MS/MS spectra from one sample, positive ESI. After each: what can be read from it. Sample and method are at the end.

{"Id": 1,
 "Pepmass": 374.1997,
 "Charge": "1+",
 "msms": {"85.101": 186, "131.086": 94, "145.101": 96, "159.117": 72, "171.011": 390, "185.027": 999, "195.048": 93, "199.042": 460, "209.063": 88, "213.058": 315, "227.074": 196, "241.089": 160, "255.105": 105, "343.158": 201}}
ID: C18H32NO5S+; most likely C18H28O5S as [M+NH4]+. No structure assigned. Eluted at 9.2 min.
Assigned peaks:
  343.158 C17H27O5S+
  255.105 C13H19O3S+
  241.089 C12H17O3S+
  227.074 C11H15O3S+
  213.058 C10H13O3S+
  199.042 C9H11O3S+
  195.048 C10H11O2S+
  185.027 C8H9O3S+
  171.011 C7H7O3S+
  159.117 C12H15+
  145.101 C11H13+
  131.086 C10H11+
  85.101 C6H13+

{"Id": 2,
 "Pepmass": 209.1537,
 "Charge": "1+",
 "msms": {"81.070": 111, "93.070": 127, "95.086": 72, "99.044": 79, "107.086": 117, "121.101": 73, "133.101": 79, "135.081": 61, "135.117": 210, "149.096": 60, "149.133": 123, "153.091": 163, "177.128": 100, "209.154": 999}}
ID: Composition C13H21O2+; not identified further. Eluted at 9.4 min.
Assigned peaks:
  209.154 C13H21O2+ (precursor)
  177.128 C12H17O+
  153.091 C9H13O2+
  149.133 C11H17+
  149.096 C10H13O+
  135.117 C10H15+
  135.081 C9H11O+
  133.101 C10H13+
  121.101 C9H13+
  107.086 C8H11+
  99.044 C5H7O2+
  95.086 C7H11+
  93.070 C7H9+
  81.070 C6H9+

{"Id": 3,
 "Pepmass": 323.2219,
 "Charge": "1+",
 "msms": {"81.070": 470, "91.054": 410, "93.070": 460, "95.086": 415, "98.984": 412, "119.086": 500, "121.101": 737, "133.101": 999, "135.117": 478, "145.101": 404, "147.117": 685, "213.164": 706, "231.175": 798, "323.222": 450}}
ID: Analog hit: Normethandrone | CC1(O)CCC2C3CCC4=CC(=O)CCC4C3CCC21C | [M+H]+ | delta +34.0055 | +H2O2. (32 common, 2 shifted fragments) Likely C19H30O4, observed as [M+H]+. Treat the relationship as a lead only. Eluted at 9.3 min.
Assigned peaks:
  323.222 C19H31O4+ (precursor)
  231.175 C16H23O+
  213.164 C16H21+
  147.117 C11H15+
  145.101 C11H13+
  135.117 C10H15+
  133.101 C10H13+
  121.101 C9H13+
  119.086 C9H11+
  95.086 C7H11+
  93.070 C7H9+
  91.054 C7H7+
  81.070 C6H9+

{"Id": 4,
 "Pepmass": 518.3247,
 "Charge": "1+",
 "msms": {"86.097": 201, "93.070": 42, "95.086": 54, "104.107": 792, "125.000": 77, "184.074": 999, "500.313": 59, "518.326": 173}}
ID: [M+H]+ of LPC 18:3, C26H48NO7P (rule-based lipid annotation). Eluted at 9.9 min.
Assigned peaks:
  518.326 C26H49NO7P+ (precursor)
  500.313 C26H47NO6P+
  184.074 C5H15NO4P+
  125.000 C2H6O4P+
  104.107 C5H14NO+
  95.086 C7H11+
  93.070 C7H9+
  86.097 C5H12N+

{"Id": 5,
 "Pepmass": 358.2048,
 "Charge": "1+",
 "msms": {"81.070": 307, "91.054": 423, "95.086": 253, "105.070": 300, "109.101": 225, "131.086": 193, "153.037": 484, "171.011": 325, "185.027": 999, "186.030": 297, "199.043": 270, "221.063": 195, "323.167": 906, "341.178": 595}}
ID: C18H32NO4S+; most likely C18H28O4S as [M+NH4]+. No structure assigned. Eluted at 9.2 min.
Assigned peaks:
  341.178 C18H29O4S+
  199.043 C9H11O3S+
  185.027 C8H9O3S+
  171.011 C7H7O3S+
  153.037 C8H9OS+
  131.086 C10H11+
  109.101 C8H13+
  105.070 C8H9+
  95.086 C7H11+
  91.054 C7H7+
  81.070 C6H9+

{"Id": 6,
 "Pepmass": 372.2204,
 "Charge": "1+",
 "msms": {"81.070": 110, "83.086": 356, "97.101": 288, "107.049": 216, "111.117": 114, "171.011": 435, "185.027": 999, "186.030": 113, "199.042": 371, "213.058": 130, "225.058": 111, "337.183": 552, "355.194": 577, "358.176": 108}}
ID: Composition C19H34NO4S+; not identified further. Eluted at 9.2 min.
Assigned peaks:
  355.194 C19H31O4S+
  337.183 C19H29O3S+
  213.058 C10H13O3S+
  199.042 C9H11O3S+
  185.027 C8H9O3S+
  171.011 C7H7O3S+
  111.117 C8H15+
  107.049 C7H7O+
  97.101 C7H13+
  83.086 C6H11+
  81.070 C6H9+

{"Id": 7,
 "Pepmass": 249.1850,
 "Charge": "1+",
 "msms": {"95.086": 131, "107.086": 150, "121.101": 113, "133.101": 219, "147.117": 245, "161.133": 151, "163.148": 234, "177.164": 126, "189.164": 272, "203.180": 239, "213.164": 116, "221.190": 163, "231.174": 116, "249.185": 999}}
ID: Composition C16H25O2+; not identified further. Eluted at 9.1 min.
Assigned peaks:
  249.185 C16H25O2+ (precursor)
  231.174 C16H23O+
  221.190 C15H25O+
  213.164 C16H21+
  203.180 C15H23+
  189.164 C14H21+
  177.164 C13H21+
  163.148 C12H19+
  161.133 C12H17+
  147.117 C11H15+
  133.101 C10H13+
  121.101 C9H13+
  107.086 C8H11+
  95.086 C7H11+

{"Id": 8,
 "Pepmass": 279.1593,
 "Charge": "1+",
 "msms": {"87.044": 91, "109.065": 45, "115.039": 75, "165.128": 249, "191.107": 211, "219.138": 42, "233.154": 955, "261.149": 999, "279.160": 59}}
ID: C16H23O4+; most likely C16H22O4 as [M+H]+. No structure assigned. Eluted at 10.0 min.
Assigned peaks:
  279.160 C16H23O4+ (precursor)
  261.149 C16H21O3+
  233.154 C15H21O2+
  219.138 C14H19O2+
  191.107 C12H15O2+
  165.128 C11H17O+
  115.039 C5H7O3+
  109.065 C7H9O+
  87.044 C4H7O2+

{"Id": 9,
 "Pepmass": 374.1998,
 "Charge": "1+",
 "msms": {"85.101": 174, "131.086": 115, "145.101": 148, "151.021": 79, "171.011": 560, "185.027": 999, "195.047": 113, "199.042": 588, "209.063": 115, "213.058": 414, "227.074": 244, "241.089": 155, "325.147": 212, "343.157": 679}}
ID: C18H32NO5S+; most likely C18H28O5S as [M+NH4]+. No structure assigned. Eluted at 9.1 min.
Assigned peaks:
  343.157 C17H27O5S+
  325.147 C17H25O4S+
  241.089 C12H17O3S+
  227.074 C11H15O3S+
  213.058 C10H13O3S+
  199.042 C9H11O3S+
  195.047 C10H11O2S+
  185.027 C8H9O3S+
  171.011 C7H7O3S+
  151.021 C8H7OS+
  145.101 C11H13+
  131.086 C10H11+
  85.101 C6H13+

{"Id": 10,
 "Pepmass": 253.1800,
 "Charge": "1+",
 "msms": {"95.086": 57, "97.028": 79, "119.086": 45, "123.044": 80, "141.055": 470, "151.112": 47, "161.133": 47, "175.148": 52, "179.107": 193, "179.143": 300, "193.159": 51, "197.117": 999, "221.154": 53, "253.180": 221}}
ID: C15H25O3+; most likely C15H24O3 as [M+H]+. No structure assigned. Eluted at 10.0 min.
Assigned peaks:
  253.180 C15H25O3+ (precursor)
  221.154 C14H21O2+
  197.117 C11H17O3+
  193.159 C13H21O+
  179.143 C12H19O+
  179.107 C11H15O2+
  175.148 C13H19+
  161.133 C12H17+
  151.112 C10H15O+
  141.055 C7H9O3+
  123.044 C7H7O2+
  119.086 C9H11+
  97.028 C5H5O2+
  95.086 C7H11+

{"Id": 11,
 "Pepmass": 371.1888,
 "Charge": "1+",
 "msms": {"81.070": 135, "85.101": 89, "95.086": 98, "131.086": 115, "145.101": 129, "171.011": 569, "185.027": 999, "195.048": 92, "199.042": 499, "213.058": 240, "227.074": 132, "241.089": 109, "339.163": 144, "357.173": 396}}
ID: C19H31O5S+; most likely C19H30O5S as [M+H]+. No structure assigned. Likely class: Benzene and substituted derivatives. Eluted at 9.2 min.
Assigned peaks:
  357.173 C18H29O5S+
  339.163 C18H27O4S+
  241.089 C12H17O3S+
  227.074 C11H15O3S+
  213.058 C10H13O3S+
  199.042 C9H11O3S+
  195.048 C10H11O2S+
  185.027 C8H9O3S+
  171.011 C7H7O3S+
  145.101 C11H13+
  131.086 C10H11+
  95.086 C7H11+
  85.101 C6H13+
  81.070 C6H9+

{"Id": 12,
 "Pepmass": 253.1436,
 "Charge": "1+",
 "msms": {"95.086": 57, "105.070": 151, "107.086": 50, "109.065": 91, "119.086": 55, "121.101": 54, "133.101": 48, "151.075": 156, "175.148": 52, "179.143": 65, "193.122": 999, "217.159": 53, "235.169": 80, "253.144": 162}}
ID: C14H21O4+; most likely C14H20O4 as [M+H]+. No structure assigned. Eluted at 9.0 min.
Assigned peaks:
  253.144 C14H21O4+ (precursor)
  193.122 C12H17O2+
  179.143 C12H19O+
  175.148 C13H19+
  151.075 C9H11O2+
  133.101 C10H13+
  121.101 C9H13+
  119.086 C9H11+
  109.065 C7H9O+
  107.086 C8H11+
  105.070 C8H9+
  95.086 C7H11+

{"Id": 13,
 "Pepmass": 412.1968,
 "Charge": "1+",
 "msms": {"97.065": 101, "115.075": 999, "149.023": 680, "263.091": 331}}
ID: C20H30NO8+; most likely C20H26O8 as [M+NH4]+. No structure assigned. Eluted at 9.1 min.
Assigned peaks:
  263.091 C14H15O5+
  149.023 C8H5O3+
  115.075 C6H11O2+
  97.065 C6H9O+

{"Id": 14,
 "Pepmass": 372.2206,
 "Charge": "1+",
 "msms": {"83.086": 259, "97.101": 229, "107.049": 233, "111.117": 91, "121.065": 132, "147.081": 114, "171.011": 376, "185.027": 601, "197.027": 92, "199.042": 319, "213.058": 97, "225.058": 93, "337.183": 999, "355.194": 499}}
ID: Composition C19H34NO4S+; not identified further. Eluted at 9.1 min.
Assigned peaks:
  355.194 C19H31O4S+
  337.183 C19H29O3S+
  213.058 C10H13O3S+
  199.042 C9H11O3S+
  197.027 C9H9O3S+
  185.027 C8H9O3S+
  171.011 C7H7O3S+
  147.081 C10H11O+
  121.065 C8H9O+
  111.117 C8H15+
  107.049 C7H7O+
  97.101 C7H13+
  83.086 C6H11+

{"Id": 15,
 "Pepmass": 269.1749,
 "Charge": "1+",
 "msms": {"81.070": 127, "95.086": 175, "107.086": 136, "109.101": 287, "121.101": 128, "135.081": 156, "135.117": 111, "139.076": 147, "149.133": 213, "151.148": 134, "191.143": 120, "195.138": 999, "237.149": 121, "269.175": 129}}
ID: C15H25O4+; most likely C15H24O4 as [M+H]+. No structure assigned. Eluted at 9.9 min.
Assigned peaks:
  269.175 C15H25O4+ (precursor)
  237.149 C14H21O3+
  195.138 C12H19O2+
  191.143 C13H19O+
  151.148 C11H19+
  149.133 C11H17+
  139.076 C8H11O2+
  135.117 C10H15+
  135.081 C9H11O+
  121.101 C9H13+
  109.101 C8H13+
  107.086 C8H11+
  95.086 C7H11+
  81.070 C6H9+

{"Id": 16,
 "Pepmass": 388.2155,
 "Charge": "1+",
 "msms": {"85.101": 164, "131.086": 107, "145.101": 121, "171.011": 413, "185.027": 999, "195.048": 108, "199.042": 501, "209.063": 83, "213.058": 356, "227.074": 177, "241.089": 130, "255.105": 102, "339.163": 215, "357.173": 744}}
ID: Composition C19H34NO5S+; not identified further. Eluted at 9.3 min.
Assigned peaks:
  357.173 C18H29O5S+
  339.163 C18H27O4S+
  255.105 C13H19O3S+
  241.089 C12H17O3S+
  227.074 C11H15O3S+
  213.058 C10H13O3S+
  209.063 C11H13O2S+
  199.042 C9H11O3S+
  195.048 C10H11O2S+
  185.027 C8H9O3S+
  171.011 C7H7O3S+
  145.101 C11H13+
  131.086 C10H11+
  85.101 C6H13+

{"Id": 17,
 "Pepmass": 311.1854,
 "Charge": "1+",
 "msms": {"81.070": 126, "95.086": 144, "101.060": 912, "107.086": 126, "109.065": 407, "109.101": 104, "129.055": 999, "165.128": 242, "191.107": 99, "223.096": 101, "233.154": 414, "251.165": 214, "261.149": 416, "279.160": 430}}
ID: Composition C17H27O5+; not identified further. Eluted at 9.0 min.
Assigned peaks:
  279.160 C16H23O4+
  261.149 C16H21O3+
  251.165 C15H23O3+
  233.154 C15H21O2+
  223.096 C12H15O4+
  191.107 C12H15O2+
  165.128 C11H17O+
  129.055 C6H9O3+
  109.101 C8H13+
  109.065 C7H9O+
  107.086 C8H11+
  101.060 C5H9O2+
  95.086 C7H11+
  81.070 C6H9+

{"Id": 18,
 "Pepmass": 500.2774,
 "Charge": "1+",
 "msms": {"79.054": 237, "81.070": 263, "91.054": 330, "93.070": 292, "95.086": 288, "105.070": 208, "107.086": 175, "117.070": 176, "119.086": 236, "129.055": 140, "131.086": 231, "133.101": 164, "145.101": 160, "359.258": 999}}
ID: Level 3: LPE 20:5 | C25H42NO7P | [M+H]+. The chain is known only by its carbons and double bonds. Eluted at 9.8 min.
Assigned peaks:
  359.258 C23H35O3+
  145.101 C11H13+
  133.101 C10H13+
  131.086 C10H11+
  129.055 C6H9O3+
  119.086 C9H11+
  117.070 C9H9+
  107.086 C8H11+
  105.070 C8H9+
  95.086 C7H11+
  93.070 C7H9+
  91.054 C7H7+
  81.070 C6H9+
  79.054 C6H7+

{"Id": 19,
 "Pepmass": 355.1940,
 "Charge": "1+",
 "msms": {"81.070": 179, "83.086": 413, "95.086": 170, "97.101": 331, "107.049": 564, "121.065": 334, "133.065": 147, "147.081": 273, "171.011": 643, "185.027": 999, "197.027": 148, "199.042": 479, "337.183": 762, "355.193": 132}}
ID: Tentative composition C19H31O4S+. Eluted at 9.1 min.
Assigned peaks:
  355.193 C19H31O4S+ (precursor)
  337.183 C19H29O3S+
  199.042 C9H11O3S+
  197.027 C9H9O3S+
  185.027 C8H9O3S+
  171.011 C7H7O3S+
  147.081 C10H11O+
  133.065 C9H9O+
  121.065 C8H9O+
  107.049 C7H7O+
  97.101 C7H13+
  95.086 C7H11+
  83.086 C6H11+
  81.070 C6H9+

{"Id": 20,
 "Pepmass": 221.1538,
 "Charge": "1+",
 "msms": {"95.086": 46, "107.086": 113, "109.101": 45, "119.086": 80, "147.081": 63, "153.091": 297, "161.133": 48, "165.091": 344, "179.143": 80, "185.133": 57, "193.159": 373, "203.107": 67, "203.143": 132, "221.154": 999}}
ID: Composition C14H21O2+; not identified further. Eluted at 10.0 min.
Assigned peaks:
  221.154 C14H21O2+ (precursor)
  203.143 C14H19O+
  193.159 C13H21O+
  185.133 C14H17+
  179.143 C12H19O+
  165.091 C10H13O2+
  161.133 C12H17+
  153.091 C9H13O2+
  147.081 C10H11O+
  119.086 C9H11+
  109.101 C8H13+
  107.086 C8H11+
  95.086 C7H11+

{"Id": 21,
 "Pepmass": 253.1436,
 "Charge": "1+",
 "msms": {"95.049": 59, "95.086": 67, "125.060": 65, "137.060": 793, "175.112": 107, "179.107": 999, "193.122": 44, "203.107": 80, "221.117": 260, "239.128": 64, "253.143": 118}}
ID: C14H21O4+; most likely C14H20O4 as [M+H]+. No structure assigned. Eluted at 9.7 min.
Assigned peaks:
  253.143 C14H21O4+ (precursor)
  239.128 C13H19O4+
  221.117 C13H17O3+
  203.107 C13H15O2+
  193.122 C12H17O2+
  179.107 C11H15O2+
  175.112 C12H15O+
  137.060 C8H9O2+
  125.060 C7H9O2+
  95.086 C7H11+
  95.049 C6H7O+

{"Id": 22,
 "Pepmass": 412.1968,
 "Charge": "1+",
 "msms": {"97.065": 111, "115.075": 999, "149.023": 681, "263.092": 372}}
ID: C20H30NO8+; most likely C20H26O8 as [M+NH4]+. No structure assigned. Eluted at 9.2 min.
Assigned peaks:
  263.092 C14H15O5+
  149.023 C8H5O3+
  115.075 C6H11O2+
  97.065 C6H9O+

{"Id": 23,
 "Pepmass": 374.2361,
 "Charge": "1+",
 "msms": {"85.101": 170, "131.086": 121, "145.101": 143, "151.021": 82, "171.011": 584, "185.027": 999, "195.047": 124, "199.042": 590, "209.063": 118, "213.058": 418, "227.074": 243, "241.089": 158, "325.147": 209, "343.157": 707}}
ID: Composition C19H36NO4S+; not identified further. This ion alone may not settle the call. Eluted at 9.1 min.
Assigned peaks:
  199.042 C9H11O3S+
  195.047 C10H11O2S+
  185.027 C8H9O3S+
  171.011 C7H7O3S+
  151.021 C8H7OS+
  145.101 C11H13+
  131.086 C10H11+
  85.101 C6H13+

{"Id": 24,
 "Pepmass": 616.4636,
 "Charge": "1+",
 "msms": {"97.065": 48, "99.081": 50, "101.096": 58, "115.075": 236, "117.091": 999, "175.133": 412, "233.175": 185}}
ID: [M+NH4]+ of C30H62O11: PPG (10), CC(O)COC(C)COC(C)COC(C)COC(C)COC(C)COC(C)COC(C)COC(C)COC(C)CO, or an isomer much like it. Likely class: Organooxygen compounds. Eluted at 9.3 min.
Ranked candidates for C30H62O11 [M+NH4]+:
  47% PPG (10), CC(O)COC(C)COC(C)COC(C)COC(C)COC(C)COC(C)COC(C)COC(C)COC(C)CO
  10% CC(O)COC(C)COC(C)COC(C)COC(C)COCC(C)OCC(C)OCC(C)OCC(C)OCC(C)O
  43% not listed
Assigned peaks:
  233.175 C12H25O4+
  175.133 C9H19O3+
  117.091 C6H13O2+
  115.075 C6H11O2+
  101.096 C6H13O+
  99.081 C6H11O+
  97.065 C6H9O+

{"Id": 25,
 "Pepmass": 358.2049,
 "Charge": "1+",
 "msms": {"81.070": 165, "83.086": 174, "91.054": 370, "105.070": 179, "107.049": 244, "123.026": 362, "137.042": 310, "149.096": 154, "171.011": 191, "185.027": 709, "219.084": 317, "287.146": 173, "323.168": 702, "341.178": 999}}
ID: Tentative composition C18H32NO4S+. This ion alone may not settle the call. Eluted at 9.0 min.
Assigned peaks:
  341.178 C18H29O4S+
  323.168 C18H27O3S+
  287.146 C18H23OS+
  185.027 C8H9O3S+
  171.011 C7H7O3S+
  149.096 C10H13O+
  137.042 C8H9S+
  123.026 C7H7S+
  107.049 C7H7O+
  105.070 C8H9+
  91.054 C7H7+
  83.086 C6H11+
  81.070 C6H9+

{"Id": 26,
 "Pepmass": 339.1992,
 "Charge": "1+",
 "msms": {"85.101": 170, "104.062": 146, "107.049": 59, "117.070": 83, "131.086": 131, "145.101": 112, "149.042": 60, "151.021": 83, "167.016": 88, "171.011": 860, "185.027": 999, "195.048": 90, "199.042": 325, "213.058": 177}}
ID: Composition C19H31O3S+; not identified further. This ion alone may not settle the call. Eluted at 9.1 min.
Assigned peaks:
  213.058 C10H13O3S+
  199.042 C9H11O3S+
  195.048 C10H11O2S+
  185.027 C8H9O3S+
  171.011 C7H7O3S+
  167.016 C8H7O2S+
  151.021 C8H7OS+
  149.042 C9H9S+
  145.101 C11H13+
  131.086 C10H11+
  117.070 C9H9+
  107.049 C7H7O+
  104.062 C8H8+•
  85.101 C6H13+

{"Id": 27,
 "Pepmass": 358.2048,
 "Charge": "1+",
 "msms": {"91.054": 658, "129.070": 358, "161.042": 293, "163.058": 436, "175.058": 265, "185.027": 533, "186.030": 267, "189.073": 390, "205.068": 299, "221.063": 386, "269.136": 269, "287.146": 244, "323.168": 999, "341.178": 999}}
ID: Composition C18H32NO4S+; not identified further. Eluted at 9.1 min.
Assigned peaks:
  341.178 C18H29O4S+
  323.168 C18H27O3S+
  287.146 C18H23OS+
  269.136 C18H21S+
  189.073 C12H13S+
  185.027 C8H9O3S+
  175.058 C11H11S+
  163.058 C10H11S+
  161.042 C10H9S+
  129.070 C10H9+
  91.054 C7H7+

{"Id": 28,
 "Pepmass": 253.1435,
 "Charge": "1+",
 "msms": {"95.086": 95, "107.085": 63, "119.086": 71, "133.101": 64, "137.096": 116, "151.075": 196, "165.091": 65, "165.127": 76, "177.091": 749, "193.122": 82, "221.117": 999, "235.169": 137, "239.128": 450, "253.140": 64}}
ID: C14H21O4+; most likely C14H20O4 as [M+H]+. No structure assigned. Eluted at 9.3 min.
Assigned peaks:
  239.128 C13H19O4+
  221.117 C13H17O3+
  193.122 C12H17O2+
  177.091 C11H13O2+
  165.127 C11H17O+
  165.091 C10H13O2+
  151.075 C9H11O2+
  137.096 C9H13O+
  133.101 C10H13+
  119.086 C9H11+
  107.085 C8H11+
  95.086 C7H11+

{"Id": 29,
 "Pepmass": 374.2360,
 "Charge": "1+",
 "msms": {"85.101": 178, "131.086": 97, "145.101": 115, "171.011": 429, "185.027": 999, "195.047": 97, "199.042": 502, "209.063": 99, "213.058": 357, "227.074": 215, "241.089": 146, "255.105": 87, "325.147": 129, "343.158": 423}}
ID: Composition C19H36NO4S+; not identified further. This ion alone may not settle the call. Eluted at 9.2 min.
Assigned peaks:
  199.042 C9H11O3S+
  195.047 C10H11O2S+
  185.027 C8H9O3S+
  171.011 C7H7O3S+
  145.101 C11H13+
  131.086 C10H11+
  85.101 C6H13+

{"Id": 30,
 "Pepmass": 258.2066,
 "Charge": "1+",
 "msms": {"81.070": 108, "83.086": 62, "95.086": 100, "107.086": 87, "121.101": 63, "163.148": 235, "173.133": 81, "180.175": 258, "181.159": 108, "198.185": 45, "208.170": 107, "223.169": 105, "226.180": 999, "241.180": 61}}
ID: Composition C14H28NO3+; not identified further. Eluted at 9.3 min.
Assigned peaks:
  241.180 C14H25O3+
  226.180 C13H24NO2+
  223.169 C14H23O2+
  208.170 C13H22NO+
  198.185 C12H24NO+
  181.159 C12H21O+
  180.175 C12H22N+
  173.133 C13H17+
  163.148 C12H19+
  121.101 C9H13+
  107.086 C8H11+
  95.086 C7H11+
  83.086 C6H11+
  81.070 C6H9+

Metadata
Source given for the study: environmental samples
MS platform: Q Exactive
Study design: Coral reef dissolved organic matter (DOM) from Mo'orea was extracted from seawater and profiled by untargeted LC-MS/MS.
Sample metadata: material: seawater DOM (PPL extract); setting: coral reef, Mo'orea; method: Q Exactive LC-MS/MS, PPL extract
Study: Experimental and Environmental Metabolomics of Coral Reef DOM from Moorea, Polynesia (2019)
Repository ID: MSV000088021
